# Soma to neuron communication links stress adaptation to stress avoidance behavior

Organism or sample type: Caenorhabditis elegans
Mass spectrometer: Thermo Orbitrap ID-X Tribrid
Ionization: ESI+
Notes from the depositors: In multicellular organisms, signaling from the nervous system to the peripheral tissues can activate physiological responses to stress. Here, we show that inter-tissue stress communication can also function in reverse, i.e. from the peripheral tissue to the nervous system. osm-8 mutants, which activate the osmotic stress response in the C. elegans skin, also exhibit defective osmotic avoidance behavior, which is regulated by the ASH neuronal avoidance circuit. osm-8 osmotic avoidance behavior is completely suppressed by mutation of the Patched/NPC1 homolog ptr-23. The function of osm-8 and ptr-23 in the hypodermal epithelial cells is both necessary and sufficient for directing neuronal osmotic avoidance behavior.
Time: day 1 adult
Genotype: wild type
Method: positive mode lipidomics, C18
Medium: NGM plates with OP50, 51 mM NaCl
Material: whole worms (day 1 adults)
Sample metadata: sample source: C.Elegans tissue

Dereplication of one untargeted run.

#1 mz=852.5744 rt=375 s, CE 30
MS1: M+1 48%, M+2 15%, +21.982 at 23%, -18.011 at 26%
++++ >50% at m/z 184.073 [C5H15NO4P+].
+ <4% at m/z 125.000 / 806.529 / 185.076.
Ion formula C47H83NO10P+; adduct and structure open. (p = 0.98)

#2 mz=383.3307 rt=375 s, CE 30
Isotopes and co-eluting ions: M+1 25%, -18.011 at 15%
++++ >50% at m/z 383.330 [C27H43O+ precursor] / 365.320 [C27H41+ (loss of H2O)].
+++ 15-50% at m/z 211.149 [C16H19+ (loss of C11H24O)] / 213.163 [C16H21+ (loss of C11H22O)] / 239.180 / 185.133 / 95.085 [C7H11+].
++ 4-15% at m/z 71.086 [C5H11+] / 157.101 [C12H13+] / 123.081 [C8H11O+] / 123.042 / 57.070 [C4H9+] / 199.149 [C15H19+ (loss of C12H24O)] / 159.117 [C12H15+] / 253.196 / 83.085 [C6H11+] / 109.101 [C8H13+].
Ion formula C27H43O+; adduct and structure open. Likely class: Steroids and steroid derivatives. (p = 1.00)

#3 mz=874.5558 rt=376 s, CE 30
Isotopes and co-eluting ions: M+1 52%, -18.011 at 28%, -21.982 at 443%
++++ >50% at m/z 645.449 / 769.439 / 691.491.
+++ 15-50% at m/z 184.073 / 828.513 [C45H76NNaO9P+ (loss of C2H6O)] / 146.982 [C2H5NaO4P+] / 673.479.
++ 4-15% at m/z 646.454 / 815.482 [C44H73NaO10P+ (loss of C3H9N)] / 829.520 / 770.450 / 692.496 / 563.413.
+ <4% at m/z 201.093 / 282.305.
Ion formula C47H82NNaO10P+; adduct and structure open. This ion alone may not settle the call. (p = 0.97)

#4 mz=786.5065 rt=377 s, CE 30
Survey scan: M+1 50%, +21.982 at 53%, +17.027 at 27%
++++ >50% at m/z 184.073 [C5H15NO4P+].
++ 4-15% at m/z 617.456 [C41H61O4+ (loss of C4H12NO4P)] / 170.057 [C4H13NO4P+] / 91.054 [C7H7+] / 333.242 [C21H33O3+] / 133.101 [C10H13+] / 185.077 / 93.070 [C7H9+] / 119.086 [C9H11+].
+ <4% at m/z 121.101 / 86.097 / 105.070 / 645.508 / 161.133 / 145.101 / 95.085 / 107.085 / 131.085.
Ion formula C45H73NO8P+; adduct and structure open. (p = 1.00)

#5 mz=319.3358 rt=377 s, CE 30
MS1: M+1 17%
++++ >50% at m/z 81.070 [C6H9+] / 95.085 [C7H11+] / 109.101 [C8H13+].
+++ 15-50% at m/z 319.338 [C23H43+ precursor] / 97.065 / 67.054 [C5H7+] / 97.102 [C7H13+].
Ion formula C23H43+; adduct and structure open. (p = 0.99)

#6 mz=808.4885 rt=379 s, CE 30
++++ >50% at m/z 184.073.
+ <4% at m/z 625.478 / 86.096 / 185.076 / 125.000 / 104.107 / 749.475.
Ion formula C45H72NNaO8P+; adduct and structure open. Likely class: Glycerophospholipids. This ion alone may not settle the call. (p = 0.98)

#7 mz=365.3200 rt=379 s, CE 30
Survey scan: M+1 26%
++++ >50% at m/z 365.318 [C27H41+ precursor].
+++ 15-50% at m/z 157.101 [C12H13+] / 81.070 [C6H9+].
++ 4-15% at m/z 159.117 [C12H15+] / 196.221 / 343.102 / 227.048.
Ion formula C27H41+; adduct and structure open. This ion alone may not settle the call. (p = 0.97)

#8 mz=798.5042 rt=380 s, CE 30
++++ >50% at m/z 184.073.
+++ 15-50% at m/z 615.437.
++ 4-15% at m/z 146.982 [C2H5NaO4P+] / 86.096 [C5H12N+] / 739.427.
+ <4% at m/z 616.442 / 593.453 / 124.999 / 185.077 / 104.106.
Ion formula C44H74NNaO8P+; adduct and structure open. (p = 0.97)

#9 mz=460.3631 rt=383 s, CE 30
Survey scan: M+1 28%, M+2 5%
++++ >50% at m/z 159.065 [C7H11O4+] / 383.315 [C23H43O4+ (loss of C2H7NO2)].
++ 4-15% at m/z 119.086 [C9H11+] / 95.085 [C7H11+] / 71.085 [C5H11+] / 88.112 / 85.101 [C6H13+] / 57.070 [C4H9+] / 59.060.
+ <4% at m/z 135.080.
Ion formula C25H50NO6+; adduct and structure open. Likely class: Glycerolipids. (p = 0.99)

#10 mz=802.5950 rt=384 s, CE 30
++++ >50% at m/z 184.073 [C5H15NO4P+].
++ 4-15% at m/z 185.077.
+ <4% at m/z 86.096 / 125.000 / 104.107 / 186.078.
[M+H]+ of PC 36:2;O, C44H84NO9P. (p = 0.93)

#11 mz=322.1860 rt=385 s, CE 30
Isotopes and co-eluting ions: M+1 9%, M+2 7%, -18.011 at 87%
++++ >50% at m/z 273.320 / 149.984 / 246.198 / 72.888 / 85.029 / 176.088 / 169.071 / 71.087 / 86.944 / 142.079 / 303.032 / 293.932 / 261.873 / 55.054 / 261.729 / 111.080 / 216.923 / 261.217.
No confident match or formula.

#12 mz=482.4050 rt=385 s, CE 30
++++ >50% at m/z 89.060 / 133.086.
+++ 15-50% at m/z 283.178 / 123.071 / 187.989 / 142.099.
C25H56NO7+; most likely C25H52O7 as [M+NH4]+. No structure assigned. Likely class: Organooxygen compounds. (p = 0.95).
Possible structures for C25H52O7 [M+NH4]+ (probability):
  CCCCCCCCCCCCCOCCOCCOCCOCCOCCOCCO 0.30
  CCCCCCCCCCCC(C)OCCOCCOCCOCCOCCOCCO (in silico) 0.04
  CC(C)CCCCCCCCCCOCCOCCOCCOCCOCCOCCO 0.03
  other 0.63

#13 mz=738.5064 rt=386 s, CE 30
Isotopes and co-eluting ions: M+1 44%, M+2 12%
++++ >50% at m/z 184.073 [C5H15NO4P+].
+ <4% at m/z 86.096 / 185.076 / 125.000 / 738.509 [C41H73NO8P+ precursor].
C41H73NO8P+; most likely C41H72NO8P as [M+H]+. No structure assigned. Likely class: Glycerophospholipids. (p = 0.99)

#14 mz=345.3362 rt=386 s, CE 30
++++ >50% at m/z 57.034 [C3H5O+] / 75.044 [C3H7O2+] / 93.054 [C3H9O3+] / 137.058 / 57.070 [C4H9+] / 71.086 [C5H11+] / 88.112.
+++ 15-50% at m/z 95.126 / 197.020.
[M+H]+ of MG O-18:0, C21H44O3. (p = 0.94)

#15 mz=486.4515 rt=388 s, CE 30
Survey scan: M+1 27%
++++ >50% at m/z 344.316 [C20H42NO3+ (loss of C9H18O)].
+++ 15-50% at m/z 88.076 [C4H10NO+] / 283.262 [C18H35O2+].
++ 4-15% at m/z 106.086 [C4H12NO2+] / 375.208 / 345.316.
+ <4% at m/z 344.263 / 170.903 / 273.166.
Best ion formula, uncertain: C29H60NO4+. (p = 0.51)

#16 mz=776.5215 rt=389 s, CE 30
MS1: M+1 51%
++++ >50% at m/z 184.073 [C5H15NO4P+].
+ <4% at m/z 86.096 / 125.000 / 185.077.
C44H75NO8P+; most likely C44H74NO8P as [M+H]+. No structure assigned. Likely class: Glycerophospholipids. (p = 0.98)

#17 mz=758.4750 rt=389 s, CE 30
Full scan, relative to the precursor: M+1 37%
++++ >50% at m/z 617.454 [C41H61O4+ (loss of C2H8NO4P)].
+++ 15-50% at m/z 333.243 / 91.054 [C7H7+] / 95.085 [C7H11+] / 119.085 [C9H11+] / 93.070 [C7H9+] / 117.070 [C9H9+] / 81.070 [C6H9+] / 107.086 [C8H11+] / 184.073 [C5H15NO4P+] / 131.086 [C10H11+] / 121.101 [C9H13+] / 161.133 [C12H17+] / 105.070 [C8H9+] / 145.101 [C11H13+] / 359.259 / 133.101 [C10H13+].
++ 4-15% at m/z 618.457.
Ion formula C43H69NO8P+; adduct and structure open. Likely class: Glycerophospholipids. (p = 1.00)

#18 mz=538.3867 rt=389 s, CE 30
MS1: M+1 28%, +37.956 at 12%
++++ >50% at m/z 397.368.
++ 4-15% at m/z 62.060 [C2H8NO+] / 280.029 / 167.887 / 202.049.
[M+H]+ of LPE 22:0, C27H56NO7P (rule-based lipid annotation).

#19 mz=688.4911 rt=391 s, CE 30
++++ >50% at m/z 184.073 [C5H15NO4P+].
++ 4-15% at m/z 86.096 [C5H12N+].
+ <4% at m/z 133.086 / 269.741 / 317.727.
Ion formula C37H71NO8P+; adduct and structure open. Likely class: Glycerophospholipids. (p = 0.97)

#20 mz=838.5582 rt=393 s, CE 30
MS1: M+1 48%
++++ >50% at m/z 184.073 [C5H15NO4P+].
+ <4% at m/z 125.000 / 665.454 / 185.077 / 524.313 / 666.458 / 146.982 / 222.089 / 525.316.
Ion formula C46H81NO10P+; adduct and structure open. Likely class: Glycerophospholipids. (p = 0.97)

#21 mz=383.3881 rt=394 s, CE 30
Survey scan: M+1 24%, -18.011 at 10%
++++ >50% at m/z 109.101 [C8H13+] / 95.085 [C7H11+] / 83.085 [C6H11+] / 97.101 [C7H13+].
+++ 15-50% at m/z 81.070 [C6H9+] / 111.117 [C8H15+] / 123.117 [C9H15+] / 71.085 [C5H11+] / 57.070 [C4H9+] / 137.133 [C10H17+] / 69.070 [C5H9+].
++ 4-15% at m/z 67.054 [C5H7+] / 125.132 [C9H17+] / 347.368 / 85.101 [C6H13+] / 151.149 / 173.834.
C25H51O2+; most likely C25H50O2 as [M+H]+. No structure assigned. (p = 0.95)

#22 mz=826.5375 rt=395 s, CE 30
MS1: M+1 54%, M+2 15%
++++ >50% at m/z 184.073 [C5H15NO4P+].
+ <4% at m/z 125.000.
[M+H]+ of PC 40:10, C48H76NO8P. (p = 0.99)

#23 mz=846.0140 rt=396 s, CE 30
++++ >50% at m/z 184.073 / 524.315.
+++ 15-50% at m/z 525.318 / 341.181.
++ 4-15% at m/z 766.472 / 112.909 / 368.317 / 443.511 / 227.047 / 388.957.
No annotation.

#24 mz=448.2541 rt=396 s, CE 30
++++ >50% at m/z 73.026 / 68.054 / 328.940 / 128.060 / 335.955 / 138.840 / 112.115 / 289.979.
Not annotated.

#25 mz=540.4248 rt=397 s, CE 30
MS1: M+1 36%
++++ >50% at m/z 340.321 [C21H42NO2+].
+++ 15-50% at m/z 540.425 [C31H58NO6+ precursor] / 123.117 [C9H15+].
++ 4-15% at m/z 283.263 [C18H35O2+] / 341.327.
+ <4% at m/z 81.070 / 366.333 / 102.091 / 300.289 / 146.184 / 189.147 / 97.090.
C31H58NO6+; most likely C31H57NO6 as [M+H]+. No structure assigned. Likely class: Fatty Acyls. (p = 0.92).
Possible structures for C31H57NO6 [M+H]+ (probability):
  CCCCCCCCCCCCCCCC(=O)OCCN1C(C)(C)CC(OC(=O)CCC(=O)O)CC1(C)C (in silico) 0.22
  other 0.78

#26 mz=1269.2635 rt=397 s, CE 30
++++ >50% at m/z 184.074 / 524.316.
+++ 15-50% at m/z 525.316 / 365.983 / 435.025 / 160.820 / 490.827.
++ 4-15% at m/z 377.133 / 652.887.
No confident match or formula.

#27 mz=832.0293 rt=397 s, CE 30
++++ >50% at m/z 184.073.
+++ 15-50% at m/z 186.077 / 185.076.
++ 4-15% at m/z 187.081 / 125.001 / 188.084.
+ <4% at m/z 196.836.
No confident match or formula.

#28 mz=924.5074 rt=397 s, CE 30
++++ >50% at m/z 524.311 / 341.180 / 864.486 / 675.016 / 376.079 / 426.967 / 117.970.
No annotation.

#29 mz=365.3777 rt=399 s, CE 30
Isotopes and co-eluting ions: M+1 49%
++++ >50% at m/z 95.085 [C7H11+] / 109.101 [C8H13+].
+++ 15-50% at m/z 97.101 [C7H13+] / 83.085 [C6H11+] / 123.117 [C9H15+] / 350.807.
Best ion formula, uncertain: C25H49O+. (p = 0.83)
